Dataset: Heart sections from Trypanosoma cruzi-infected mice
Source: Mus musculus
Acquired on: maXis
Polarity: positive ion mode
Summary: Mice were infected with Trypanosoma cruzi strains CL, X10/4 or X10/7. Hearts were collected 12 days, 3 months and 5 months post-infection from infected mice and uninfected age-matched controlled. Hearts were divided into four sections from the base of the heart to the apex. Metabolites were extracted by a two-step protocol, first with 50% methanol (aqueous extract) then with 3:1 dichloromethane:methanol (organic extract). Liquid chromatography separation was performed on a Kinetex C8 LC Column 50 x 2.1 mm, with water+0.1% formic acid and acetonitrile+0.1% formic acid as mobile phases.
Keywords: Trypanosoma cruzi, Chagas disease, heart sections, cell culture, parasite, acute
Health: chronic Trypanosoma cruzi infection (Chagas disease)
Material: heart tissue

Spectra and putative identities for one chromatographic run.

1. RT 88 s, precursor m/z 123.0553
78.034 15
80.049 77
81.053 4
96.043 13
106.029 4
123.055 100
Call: Best structure, with high confidence: Nicotinamide, NC(=O)c1cccnc1 (C6H6N2O, [M+H]+). Estimated probability 0.91.
Peak formulas, by exact mass: 78.034 C5H4N+; 80.049 C5H6N+; 96.043 C5H6NO+; 106.029 C6H4NO+; 123.055 C6H7N2O+ (precursor)
Possible structures for C6H6N2O [M+H]+ (probability): Nicotinamide, NC(=O)c1cccnc1: 0.91; none of these: 0.09

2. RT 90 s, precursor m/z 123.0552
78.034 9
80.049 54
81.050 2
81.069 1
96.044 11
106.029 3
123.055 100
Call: Best structure, with high confidence: Nicotinamide, NC(=O)c1cccnc1 (C6H6N2O, [M+H]+). Likely class: Pyridines and derivatives. Estimated probability 0.90.
Peak formulas, by exact mass: 78.034 C5H4N+; 80.049 C5H6N+; 96.044 C5H6NO+; 106.029 C6H4NO+; 123.055 C6H7N2O+ (precursor)
Possible structures for C6H6N2O [M+H]+ (probability): Nicotinamide, NC(=O)c1cccnc1: 0.90; none of these: 0.10

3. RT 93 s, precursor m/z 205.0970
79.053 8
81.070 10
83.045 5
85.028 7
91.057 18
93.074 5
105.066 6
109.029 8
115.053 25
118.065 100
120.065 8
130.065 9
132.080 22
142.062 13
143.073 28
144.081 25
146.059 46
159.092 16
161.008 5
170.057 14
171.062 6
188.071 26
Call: [M+H]+ of C11H12N2O2. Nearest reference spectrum Tryptophan, NC(Cc1c[nH]c2ccccc12)C(=O)O; the fit is partial, so an isomer is as likely.
Peak formulas, by exact mass: 115.053 C9H7+; 118.065 C8H8N+; 130.065 C9H8N+; 132.080 C9H10N+; 144.081 C10H10N+; 146.059 C9H8NO+; 159.092 C10H11N2+; 188.071 C11H10NO2+

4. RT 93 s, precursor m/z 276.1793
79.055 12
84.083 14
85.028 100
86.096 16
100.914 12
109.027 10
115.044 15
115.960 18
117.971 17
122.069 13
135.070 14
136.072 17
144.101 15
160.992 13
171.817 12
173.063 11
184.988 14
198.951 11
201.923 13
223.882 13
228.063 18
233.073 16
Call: CAR 6:0;O, C13H25NO5, [M+H]+; acylcarnitine by its class-specific fragments. The places of the oxygens and of any double bond are not determined.
Peak formulas, by exact mass: 79.055 C6H7+; 85.028 C4H5O2+; 86.096 C5H12N+; 109.027 C6H5O2+; 144.101 C7H14NO2+

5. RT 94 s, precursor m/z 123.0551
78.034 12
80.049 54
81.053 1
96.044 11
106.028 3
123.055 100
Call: Best structure, with high confidence: Nicotinamide, NC(=O)c1cccnc1 (C6H6N2O, [M+H]+). Estimated probability 0.91.
Peak formulas, by exact mass: 78.034 C5H4N+; 80.049 C5H6N+; 96.044 C5H6NO+; 106.028 C6H4NO+; 123.055 C6H7N2O+ (precursor)
Possible structures for C6H6N2O [M+H]+ (probability): Nicotinamide, NC(=O)c1cccnc1: 0.91; none of these: 0.09
